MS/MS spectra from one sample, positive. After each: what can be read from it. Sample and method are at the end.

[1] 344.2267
ions = [(89.0593, 76, "C4H9O2+ (piece *CCOCCO)"), (107.0703, 11, "C4H11O3+ (piece *OCCOCCO)"), (133.0856, 100, "C6H13O3+ (piece *CCOCCOCCO)"), (177.1118, 26, "C8H17O4+ (piece *CCOCCOCCOCCO)"), (239.1486, 4, "C10H23O6+ (piece *OCCOCCOCCOCCOCCO)"), (283.1757, 8), (327.1995, 33, "C14H31O8+ (loss of NH3)"), (344.2223, 9)]
Result: Best structure, with high confidence: heptaethylene glycol, OCCOCCOCCOCCOCCOCCOCCO (C14H30O8, [M+NH4]+). (p = 0.95). Retention time: 63 s.
Possible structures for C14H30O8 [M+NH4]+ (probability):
heptaethylene glycol, OCCOCCOCCOCCOCCOCCOCCO (0.95)
other (0.05)

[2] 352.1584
ions = [(159.0648, 100, "C7H11O4+"), (275.1121, 14, "C12H19O7+ (loss of C2H7NO2)"), (282.1593, 4)]
Result: Likely formula C14H22O9 ([M+NH4]+, ion C14H26NO9+). (p = 0.99). Retention time: 64 s.
Possible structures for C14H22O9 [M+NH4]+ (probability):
[2-acetyloxy-3-(2,3-diacetyloxypropoxy)propyl] acetate, CC(=O)OCC(COCC(COC(C)=O)OC(C)=O)OC(C)=O (0.45)
CC(=O)OCC(COC(C)=O)OC(COC(C)=O)COC(C)=O (0.13)
CC(=O)OCC(COC(C)=O)OCC(COC(C)=O)OC(C)=O (0.09)
other (0.33)

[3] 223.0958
ions = [(135.1165, 15, "C10H15+ (loss of C2O4)"), (149.0230, 74, "C8H5O3+ (loss of C4H10O)"), (149.0961, 24, "C10H13O+ (loss of C2H2O3)"), (159.1164, 15), (163.0748, 28, "C10H11O2+ (loss of C2H4O2)"), (163.1112, 44), (165.0909, 26, "C10H13O2+ (loss of C2H2O2)"), (177.0543, 20, "C10H9O3+ (loss of C2H6O)"), (177.0904, 33, "C11H13O2+ (loss of CH2O2)"), (177.1269, 34), (181.1219, 20), (205.0852, 25, "C12H13O3+ (loss of H2O)"), (205.1217, 74), (223.0924, 100)]
Result: Likely formula C12H14O4 ([M+H]+, ion C12H15O4+). (p = 0.99). Retention time: 66 s.
Possible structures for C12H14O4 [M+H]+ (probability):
Diethyl phthalate, CCOC(=O)c1ccccc1C(=O)OCC (0.11)
Monobutyl phthalate, CCCCOC(=O)c1ccccc1C(=O)O (0.06)
other (0.83)

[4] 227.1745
ions = [(96.0804, 2, "C6H10N+"), (100.1117, 11, "C6H14N+"), (114.0910, 3, "C6H12NO+"), (209.1644, 22, "C12H21N2O+ (loss of H2O)"), (227.1749, 100, "precursor")]
Result: Likely formula C12H22N2O2 ([M+H]+, ion C12H23N2O2+). (p = 0.93). Retention time: 70 s.
Possible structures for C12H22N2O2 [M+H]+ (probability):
1,8-diazacyclotetradeca-7,14-diene-7,14-diol, OC1=NCCCCCC(O)=NCCCCC1 (0.25)
1,8-diazacyclotetradecane-2,7-dione, O=C1CCCCC(=O)NCCCCCCN1 (0.11)
6-(3,4,5,6-tetrahydro-2H-azepin-7-ylamino)hexanoic acid, O=C(O)CCCCCNC1=NCCCCC1 (0.06)
other (0.58)

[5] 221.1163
ions = [(133.1012, 6, "C10H13+ (loss of C3H4O3)"), (149.0239, 6), (161.0960, 14, "C11H13O+ (loss of C2H4O2)"), (161.1320, 5), (165.0545, 13, "C9H9O3+ (loss of C4H8)"), (175.0743, 5, "C11H11O2+ (loss of C2H6O)"), (175.1115, 13, "C12H15O+ (loss of CH2O2)"), (179.1065, 20, "C11H15O2+ (loss of C2H2O)"), (193.0864, 5), (193.1221, 8, "C12H17O2+ (loss of CO)"), (203.0697, 8), (203.1063, 18, "C13H15O2+ (loss of H2O)"), (203.1426, 6), (221.1153, 100, "precursor")]
Result: Ion formula C13H17O3+; adduct and structure open. (p = 1.00). Retention time: 71 s.

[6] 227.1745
ions = [(96.0804, 2, "C6H10N+"), (100.1117, 11, "C6H14N+"), (114.0910, 3, "C6H12NO+"), (209.1645, 22, "C12H21N2O+ (loss of H2O)"), (227.1749, 100, "precursor")]
Result: Likely formula C12H22N2O2 ([M+H]+, ion C12H23N2O2+). (p = 0.93). Retention time: 72 s.
Possible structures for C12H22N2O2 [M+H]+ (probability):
1,8-diazacyclotetradeca-7,14-diene-7,14-diol, OC1=NCCCCCC(O)=NCCCCC1 (0.25)
1,8-diazacyclotetradecane-2,7-dione, O=C1CCCCC(=O)NCCCCCCN1 (0.11)
6-(3,4,5,6-tetrahydro-2H-azepin-7-ylamino)hexanoic acid, O=C(O)CCCCCNC1=NCCCCC1 (0.06)
other (0.58)

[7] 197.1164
ions = [(107.0852, 6, "C8H11+ (loss of C3H6O3)"), (133.1008, 6, "C10H13+ (loss of CH2O2 + H2O)"), (135.1167, 20, "C10H15+ (loss of CH2O3)"), (137.0597, 3, "C8H9O2+ (loss of C3H8O)"), (137.0958, 5, "C9H13O+ (loss of C2H4O2)"), (138.0662, 3), (141.0544, 3), (151.0749, 4, "C9H11O2+ (loss of C2H6O)"), (151.1115, 5, "C10H15O+ (loss of CH2O2)"), (161.0959, 11, "C11H13O+ (loss of 2 H2O)"), (169.0865, 4), (179.0699, 4), (179.1064, 54, "C11H15O2+ (loss of H2O)"), (197.1168, 100, "precursor")]
Result: [M+H]+ of C11H16O3. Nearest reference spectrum Loliolide, CC1(C)CC(O)CC2(C)OC(=O)C=C12; the fit is partial, so an isomer is as likely. Retention time: 73 s.

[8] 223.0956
ions = [(135.0805, 18, "C9H11O+ (loss of C3H4O3)"), (149.0232, 87, "C8H5O3+ (loss of C4H10O)"), (149.0959, 22, "C10H13O+ (loss of C2H2O3)"), (163.0753, 29, "C10H11O2+ (loss of C2H4O2)"), (163.1115, 54), (165.0905, 18, "C10H13O2+ (loss of C2H2O2)"), (167.0695, 17, "C9H11O3+ (loss of C3H4O)"), (177.0547, 18, "C10H9O3+ (loss of C2H6O)"), (177.0910, 33, "C11H13O2+ (loss of CH2O2)"), (177.1271, 36), (181.1218, 22), (205.0850, 27, "C12H13O3+ (loss of H2O)"), (205.1216, 69), (223.0959, 100, "precursor")]
Result: Likely formula C12H14O4 ([M+H]+, ion C12H15O4+). (p = 0.99). Retention time: 76 s.
Possible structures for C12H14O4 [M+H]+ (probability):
Diethyl phthalate, CCOC(=O)c1ccccc1C(=O)OCC (0.11)
Monobutyl phthalate, CCCCOC(=O)c1ccccc1C(=O)O (0.06)
other (0.83)

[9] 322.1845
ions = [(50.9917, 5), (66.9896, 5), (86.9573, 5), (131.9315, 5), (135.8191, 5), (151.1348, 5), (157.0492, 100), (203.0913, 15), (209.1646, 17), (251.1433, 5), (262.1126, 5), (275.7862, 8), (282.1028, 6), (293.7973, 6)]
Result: Unassigned. Retention time: 78 s.

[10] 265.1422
ions = [(122.0710, 48), (123.0790, 18), (149.0230, 17, "C8H5O3+"), (191.0701, 34, "C11H11O3+ (loss of C4H10O)"), (191.1051, 17), (205.0855, 15, "C12H13O3+ (loss of C3H8O)"), (205.1216, 23, "C13H17O2+ (loss of C2H4O2)"), (219.1007, 17, "C13H15O3+ (loss of C2H6O)"), (219.1377, 35, "C14H19O2+ (loss of CH2O2)"), (220.0893, 15), (229.1217, 24, "C15H17O2+ (loss of 2 H2O)"), (237.1131, 21), (247.1318, 60, "C15H19O3+ (loss of H2O)"), (265.1425, 100, "precursor")]
Result: Likely formula C15H20O4 ([M+H]+, ion C15H21O4+). (p = 0.90). Retention time: 79 s.

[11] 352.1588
ions = [(117.0546, 5, "C5H9O3+"), (159.0649, 100, "C7H11O4+"), (275.1117, 13, "C12H19O7+ (loss of C2H7NO2)")]
Result: Likely formula C14H22O9 ([M+NH4]+, ion C14H26NO9+). (p = 1.00). Retention time: 80 s.
Possible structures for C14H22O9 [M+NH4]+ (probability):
[2-acetyloxy-3-(2,3-diacetyloxypropoxy)propyl] acetate, CC(=O)OCC(COCC(COC(C)=O)OC(C)=O)OC(C)=O (0.45)
CC(=O)OCC(COC(C)=O)OC(COC(C)=O)COC(C)=O (0.13)
CC(=O)OCC(COC(C)=O)OCC(COC(C)=O)OC(C)=O (0.09)
other (0.33)

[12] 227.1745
ions = [(96.0804, 2, "C6H10N+"), (100.1118, 12, "C6H14N+"), (114.0911, 3, "C6H12NO+"), (209.1647, 22, "C12H21N2O+ (loss of H2O)"), (227.1751, 100, "precursor")]
Result: Likely formula C12H22N2O2 ([M+H]+, ion C12H23N2O2+). (p = 0.93). Retention time: 83 s.
Possible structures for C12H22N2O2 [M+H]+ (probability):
1,8-diazacyclotetradeca-7,14-diene-7,14-diol, OC1=NCCCCCC(O)=NCCCCC1 (0.25)
1,8-diazacyclotetradecane-2,7-dione, O=C1CCCCC(=O)NCCCCCCN1 (0.11)
6-(3,4,5,6-tetrahydro-2H-azepin-7-ylamino)hexanoic acid, O=C(O)CCCCCNC1=NCCCCC1 (0.06)
other (0.58)

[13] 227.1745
ions = [(96.0805, 2, "C6H10N+"), (100.1118, 12, "C6H14N+"), (114.0911, 3, "C6H12NO+"), (209.1646, 21, "C12H21N2O+ (loss of H2O)"), (227.1751, 100, "precursor")]
Result: Likely formula C12H22N2O2 ([M+H]+, ion C12H23N2O2+). (p = 0.93). Retention time: 85 s.
Possible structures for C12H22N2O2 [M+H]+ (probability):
1,8-diazacyclotetradeca-7,14-diene-7,14-diol, OC1=NCCCCCC(O)=NCCCCC1 (0.25)
1,8-diazacyclotetradecane-2,7-dione, O=C1CCCCC(=O)NCCCCCCN1 (0.11)
6-(3,4,5,6-tetrahydro-2H-azepin-7-ylamino)hexanoic acid, O=C(O)CCCCCNC1=NCCCCC1 (0.06)
other (0.58)

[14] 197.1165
ions = [(107.0851, 6, "C8H11+ (loss of C3H6O3)"), (133.1008, 6, "C10H13+ (loss of CH2O2 + H2O)"), (135.1166, 21, "C10H15+ (loss of CH2O3)"), (137.0594, 4, "C8H9O2+ (loss of C3H8O)"), (137.0959, 5, "C9H13O+ (loss of C2H4O2)"), (138.0660, 3), (141.0547, 3), (151.0751, 4, "C9H11O2+ (loss of C2H6O)"), (151.1116, 5, "C10H15O+ (loss of CH2O2)"), (161.0959, 10, "C11H13O+ (loss of 2 H2O)"), (169.0860, 4), (179.0699, 3), (179.1063, 59, "C11H15O2+ (loss of H2O)"), (197.1167, 100, "precursor")]
Result: C11H16O3, [M+H]+: Loliolide or an isomer (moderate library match). CC1(C)CC(O)CC2(C)OC(=O)C=C12. Compound class: Organoheterocyclic compounds / Benzofurans. Retention time: 85 s.

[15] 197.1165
ions = [(107.0852, 6, "C8H11+ (loss of C3H6O3)"), (133.1010, 7, "C10H13+ (loss of CH2O2 + H2O)"), (135.1167, 22, "C10H15+ (loss of CH2O3)"), (137.0596, 4, "C8H9O2+ (loss of C3H8O)"), (137.0957, 5, "C9H13O+ (loss of C2H4O2)"), (138.0661, 4), (141.0545, 3), (151.0753, 4, "C9H11O2+ (loss of C2H6O)"), (151.1116, 5, "C10H15O+ (loss of CH2O2)"), (161.0960, 10, "C11H13O+ (loss of 2 H2O)"), (169.0860, 5), (179.0707, 4), (179.1065, 58, "C11H15O2+ (loss of H2O)"), (197.1169, 100, "precursor")]
Result: C11H16O3, [M+H]+: Loliolide or an isomer (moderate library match). CC1(C)CC(O)CC2(C)OC(=O)C=C12. Retention time: 87 s.

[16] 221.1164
ions = [(133.1010, 6, "C10H13+ (loss of C3H4O3)"), (147.0803, 5, "C10H11O+ (loss of C3H6O2)"), (147.1165, 5, "C11H15+ (loss of C2H2O3)"), (149.0233, 8, "C8H5O3+ (loss of C5H12)"), (161.0958, 15, "C11H13O+ (loss of C2H4O2)"), (165.0546, 17, "C9H9O3+ (loss of C4H8)"), (175.0748, 6, "C11H11O2+ (loss of C2H6O)"), (175.1116, 16, "C12H15O+ (loss of CH2O2)"), (179.1063, 19, "C11H15O2+ (loss of C2H2O)"), (193.1223, 8, "C12H17O2+ (loss of CO)"), (203.0696, 8), (203.1062, 19, "C13H15O2+ (loss of H2O)"), (203.1414, 7), (221.1152, 100, "precursor")]
Result: Ion formula C13H17O3+; adduct and structure open. (p = 1.00). Retention time: 88 s.

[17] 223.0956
ions = [(135.0801, 16, "C9H11O+ (loss of C3H4O3)"), (149.0230, 73, "C8H5O3+ (loss of C4H10O)"), (149.0959, 22, "C10H13O+ (loss of C2H2O3)"), (159.1166, 16), (163.0749, 28, "C10H11O2+ (loss of C2H4O2)"), (163.1113, 47), (165.0904, 24, "C10H13O2+ (loss of C2H2O2)"), (177.0537, 17, "C10H9O3+ (loss of C2H6O)"), (177.0905, 37, "C11H13O2+ (loss of CH2O2)"), (177.1269, 35), (181.1225, 20), (205.0851, 29, "C12H13O3+ (loss of H2O)"), (205.1217, 65), (223.0946, 100, "precursor")]
Result: Likely formula C12H14O4 ([M+H]+, ion C12H15O4+). (p = 0.99). Retention time: 91 s.
Possible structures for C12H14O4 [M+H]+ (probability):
Diethyl phthalate, CCOC(=O)c1ccccc1C(=O)OCC (0.11)
Monobutyl phthalate, CCCCOC(=O)c1ccccc1C(=O)O (0.06)
other (0.83)

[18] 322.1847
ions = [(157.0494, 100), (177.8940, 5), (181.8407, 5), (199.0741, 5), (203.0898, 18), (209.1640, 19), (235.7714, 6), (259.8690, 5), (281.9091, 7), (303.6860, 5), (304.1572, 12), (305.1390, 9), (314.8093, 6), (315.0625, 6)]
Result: Not annotated. Retention time: 92 s.

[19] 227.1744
ions = [(96.0803, 2, "C6H10N+"), (100.1116, 12, "C6H14N+"), (114.0910, 3, "C6H12NO+"), (209.1644, 22, "C12H21N2O+ (loss of H2O)"), (227.1748, 100, "precursor")]
Result: Likely formula C12H22N2O2 ([M+H]+, ion C12H23N2O2+). (p = 0.93). Retention time: 95 s.
Possible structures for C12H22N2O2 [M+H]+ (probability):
1,8-diazacyclotetradeca-7,14-diene-7,14-diol, OC1=NCCCCCC(O)=NCCCCC1 (0.25)
1,8-diazacyclotetradecane-2,7-dione, O=C1CCCCC(=O)NCCCCCCN1 (0.11)
6-(3,4,5,6-tetrahydro-2H-azepin-7-ylamino)hexanoic acid, O=C(O)CCCCCNC1=NCCCCC1 (0.06)
other (0.58)

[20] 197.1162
ions = [(107.0852, 6, "C8H11+ (loss of C3H6O3)"), (133.1009, 6, "C10H13+ (loss of CH2O2 + H2O)"), (135.1166, 21, "C10H15+ (loss of CH2O3)"), (137.0594, 3, "C8H9O2+ (loss of C3H8O)"), (137.0958, 5, "C9H13O+ (loss of C2H4O2)"), (138.0664, 3), (141.0540, 3), (151.0750, 3, "C9H11O2+ (loss of C2H6O)"), (151.1114, 6, "C10H15O+ (loss of CH2O2)"), (161.0957, 11, "C11H13O+ (loss of 2 H2O)"), (169.0855, 5), (179.0699, 4), (179.1063, 55, "C11H15O2+ (loss of H2O)"), (197.1166, 100, "precursor")]
Result: Tentative: Loliolide (C11H16O3, [M+H]+), CC1(C)CC(O)CC2(C)OC(=O)C=C12, or a close isomer. Compound class: Organoheterocyclic compounds / Benzofurans. Retention time: 99 s.

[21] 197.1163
ions = [(107.0850, 6, "C8H11+ (loss of C3H6O3)"), (133.1008, 7, "C10H13+ (loss of CH2O2 + H2O)"), (135.1163, 22, "C10H15+ (loss of CH2O3)"), (137.0591, 3, "C8H9O2+ (loss of C3H8O)"), (137.0956, 6, "C9H13O+ (loss of C2H4O2)"), (138.0658, 4), (141.0540, 3), (151.0750, 3, "C9H11O2+ (loss of C2H6O)"), (151.1113, 5, "C10H15O+ (loss of CH2O2)"), (161.0955, 10, "C11H13O+ (loss of 2 H2O)"), (169.0858, 4), (179.0699, 4), (179.1061, 60, "C11H15O2+ (loss of H2O)"), (197.1164, 100, "precursor")]
Result: C11H16O3, [M+H]+: Loliolide or an isomer (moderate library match). C12=CC(=O)OC1(C)CC(O)CC2(C)C. Retention time: 101 s.

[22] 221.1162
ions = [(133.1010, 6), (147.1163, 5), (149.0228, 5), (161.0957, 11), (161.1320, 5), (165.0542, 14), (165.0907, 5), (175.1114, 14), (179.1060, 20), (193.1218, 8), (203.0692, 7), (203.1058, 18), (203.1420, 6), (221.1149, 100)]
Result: Unknown. Retention time: 102 s.

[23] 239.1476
ions = [(89.0593, 100, "C4H9O2+"), (107.0699, 10, "C4H11O3+"), (133.0856, 59, "C6H13O3+"), (151.0960, 7, "C6H15O4+ (loss of C4H8O2)"), (161.0947, 4), (177.1119, 6, "C8H17O4+ (loss of C2H6O2)"), (179.1062, 15), (193.1215, 8), (195.1227, 5, "C8H19O5+ (loss of C2H4O)"), (203.1054, 5), (221.1157, 17), (221.1514, 5), (239.1443, 18)]
Result: Ion formula C10H23O6+; adduct and structure open. Likely class: Organooxygen compounds. May be an in-source fragment. (p = 1.00). Retention time: 105 s.

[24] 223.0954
ions = [(135.0802, 19, "C9H11O+ (loss of C3H4O3)"), (149.0230, 80, "C8H5O3+ (loss of C4H10O)"), (149.0957, 21, "C10H13O+ (loss of C2H2O3)"), (159.1166, 19), (163.0749, 21, "C10H11O2+ (loss of C2H4O2)"), (163.1115, 46), (165.0907, 18, "C10H13O2+ (loss of C2H2O2)"), (177.0541, 19, "C10H9O3+ (loss of C2H6O)"), (177.0907, 28, "C11H13O2+ (loss of CH2O2)"), (177.1272, 37), (181.1216, 24), (205.0852, 32, "C12H13O3+ (loss of H2O)"), (205.1217, 61), (223.0960, 100, "precursor")]
Result: Likely formula C12H14O4 ([M+H]+, ion C12H15O4+). (p = 0.99). Retention time: 105 s.
Possible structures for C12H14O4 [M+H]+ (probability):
Diethyl phthalate, CCOC(=O)c1ccccc1C(=O)OCC (0.11)
Monobutyl phthalate, CCCCOC(=O)c1ccccc1C(=O)O (0.06)
other (0.83)

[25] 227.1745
ions = [(96.0803, 2, "C6H10N+"), (100.1117, 11, "C6H14N+"), (114.0909, 3, "C6H12NO+"), (209.1644, 22, "C12H21N2O+ (loss of H2O)"), (227.1749, 100, "precursor")]
Result: Ion formula C12H23N2O2+; adduct and structure open. (p = 0.99). Retention time: 108 s.

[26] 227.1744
ions = [(96.0804, 2, "C6H10N+"), (100.1117, 11, "C6H14N+"), (114.0910, 3, "C6H12NO+"), (209.1644, 22, "C12H21N2O+ (loss of H2O)"), (227.1749, 100, "precursor")]
Result: Likely formula C12H22N2O2 ([M+H]+, ion C12H23N2O2+). (p = 0.93). Retention time: 110 s.
Possible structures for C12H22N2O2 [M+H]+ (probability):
1,8-diazacyclotetradeca-7,14-diene-7,14-diol, OC1=NCCCCCC(O)=NCCCCC1 (0.25)
1,8-diazacyclotetradecane-2,7-dione, O=C1CCCCC(=O)NCCCCCCN1 (0.11)
6-(3,4,5,6-tetrahydro-2H-azepin-7-ylamino)hexanoic acid, O=C(O)CCCCCNC1=NCCCCC1 (0.06)
other (0.58)

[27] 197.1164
ions = [(107.0853, 6, "C8H11+ (loss of C3H6O3)"), (133.1010, 6, "C10H13+ (loss of CH2O2 + H2O)"), (135.1166, 21, "C10H15+ (loss of CH2O3)"), (137.0596, 4, "C8H9O2+ (loss of C3H8O)"), (137.0956, 5, "C9H13O+ (loss of C2H4O2)"), (138.0661, 4), (141.0545, 3), (151.0752, 3, "C9H11O2+ (loss of C2H6O)"), (151.1114, 4, "C10H15O+ (loss of CH2O2)"), (161.0960, 9, "C11H13O+ (loss of 2 H2O)"), (169.0866, 5), (179.0703, 4), (179.1064, 56, "C11H15O2+ (loss of H2O)"), (197.1180, 100, "precursor")]
Result: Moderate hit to Loliolide, C1C(O)CC2(C)OC(=O)C=C2C1(C)C; C11H16O3 as [M+H]+. The formula is firmer than the structure. Belongs to Benzofurans. Retention time: 111 s.

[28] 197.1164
ions = [(107.0853, 7, "C8H11+ (loss of C3H6O3)"), (133.1010, 5, "C10H13+ (loss of CH2O2 + H2O)"), (135.1166, 20, "C10H15+ (loss of CH2O3)"), (137.0597, 3, "C8H9O2+ (loss of C3H8O)"), (137.0957, 5, "C9H13O+ (loss of C2H4O2)"), (138.0662, 3), (141.0546, 3), (151.0753, 4, "C9H11O2+ (loss of C2H6O)"), (151.1113, 5, "C10H15O+ (loss of CH2O2)"), (161.0959, 10, "C11H13O+ (loss of 2 H2O)"), (169.0858, 4), (179.0701, 3), (179.1064, 54, "C11H15O2+ (loss of H2O)"), (197.1167, 100, "precursor")]
Result: [M+H]+ of C11H16O3. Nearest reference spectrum Loliolide, CC1(C)CC(O)CC2(C)OC(=O)C=C12; the fit is partial, so an isomer is as likely. Class: Organoheterocyclic compounds / Benzofurans. Retention time: 113 s.

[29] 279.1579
ions = [(149.0229, 100, "C8H5O3+"), (177.0907, 9, "C11H13O2+"), (201.0905, 8, "C13H13O2+ (loss of C3H10O2)"), (215.1058, 10, "C14H15O2+ (loss of C2H8O2)"), (219.1000, 10, "C13H15O3+ (loss of C3H8O)"), (219.1369, 13, "C14H19O2+ (loss of C2H4O2)"), (233.1163, 18, "C14H17O3+ (loss of C2H6O)"), (233.1532, 16, "C15H21O2+ (loss of CH2O2)"), (237.9071, 13), (255.8738, 9), (255.9186, 10), (261.1096, 10), (261.1474, 28, "C16H21O3+ (loss of H2O)"), (279.1556, 37, "precursor")]
Result: Ion formula C16H23O4+; adduct and structure open. Likely class: Benzene and substituted derivatives. (p = 1.00). Retention time: 114 s.

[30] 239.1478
ions = [(89.0593, 100, "C4H9O2+"), (107.0700, 11, "C4H11O3+"), (133.0856, 68, "C6H13O3+"), (151.0961, 6, "C6H15O4+ (loss of C4H8O2)"), (161.0958, 4), (165.0903, 5), (175.1116, 5), (177.1123, 6, "C8H17O4+ (loss of C2H6O2)"), (179.1064, 11), (193.1220, 6), (221.1163, 14), (221.1508, 4), (239.1468, 20, "precursor")]
Result: Ion formula C10H23O6+; adduct and structure open. Likely class: Organooxygen compounds. May be an in-source fragment. (p = 1.00). Retention time: 117 s.

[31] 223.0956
ions = [(121.1010, 20, "C9H13+"), (149.0231, 99, "C8H5O3+ (loss of C4H10O)"), (149.0957, 24, "C10H13O+ (loss of C2H2O3)"), (159.1163, 20), (163.0752, 22, "C10H11O2+ (loss of C2H4O2)"), (163.1115, 46), (165.0909, 22, "C10H13O2+ (loss of C2H2O2)"), (177.0546, 18, "C10H9O3+ (loss of C2H6O)"), (177.0904, 35, "C11H13O2+ (loss of CH2O2)"), (177.1271, 45), (181.1227, 24), (205.0842, 27), (205.1220, 71), (223.0958, 100, "precursor")]
Result: Likely formula C12H14O4 ([M+H]+, ion C12H15O4+). (p = 0.99). Retention time: 120 s.
Possible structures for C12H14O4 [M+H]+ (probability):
Diethyl phthalate, CCOC(=O)c1ccccc1C(=O)OCC (0.11)
Monobutyl phthalate, CCCCOC(=O)c1ccccc1C(=O)O (0.06)
other (0.83)

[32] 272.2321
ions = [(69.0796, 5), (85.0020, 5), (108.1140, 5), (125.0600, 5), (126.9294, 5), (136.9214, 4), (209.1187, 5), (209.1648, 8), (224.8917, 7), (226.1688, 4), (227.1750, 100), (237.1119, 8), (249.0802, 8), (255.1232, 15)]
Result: Unassigned. Retention time: 124 s.

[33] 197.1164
ions = [(107.0852, 6, "C8H11+ (loss of C3H6O3)"), (133.1010, 7, "C10H13+ (loss of CH2O2 + H2O)"), (135.1166, 21, "C10H15+ (loss of CH2O3)"), (137.0596, 3, "C8H9O2+ (loss of C3H8O)"), (137.0958, 6, "C9H13O+ (loss of C2H4O2)"), (138.0665, 3), (141.0544, 2), (151.0752, 3, "C9H11O2+ (loss of C2H6O)"), (151.1114, 5, "C10H15O+ (loss of CH2O2)"), (161.0959, 10, "C11H13O+ (loss of 2 H2O)"), (169.0859, 4), (179.0699, 3), (179.1064, 58, "C11H15O2+ (loss of H2O)"), (197.1167, 100, "precursor")]
Result: [M+H]+ of C11H16O3. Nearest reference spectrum Loliolide, CC1(C)CC(O)CC2(C)OC(=O)C=C12; the fit is partial, so an isomer is as likely. Retention time: 124 s.

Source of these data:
Instrument: LTQ Orbitrap Elite
Study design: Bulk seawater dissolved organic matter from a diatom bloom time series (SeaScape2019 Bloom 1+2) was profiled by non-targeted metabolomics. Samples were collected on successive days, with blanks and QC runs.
Sample metadata: run type: blank
Study: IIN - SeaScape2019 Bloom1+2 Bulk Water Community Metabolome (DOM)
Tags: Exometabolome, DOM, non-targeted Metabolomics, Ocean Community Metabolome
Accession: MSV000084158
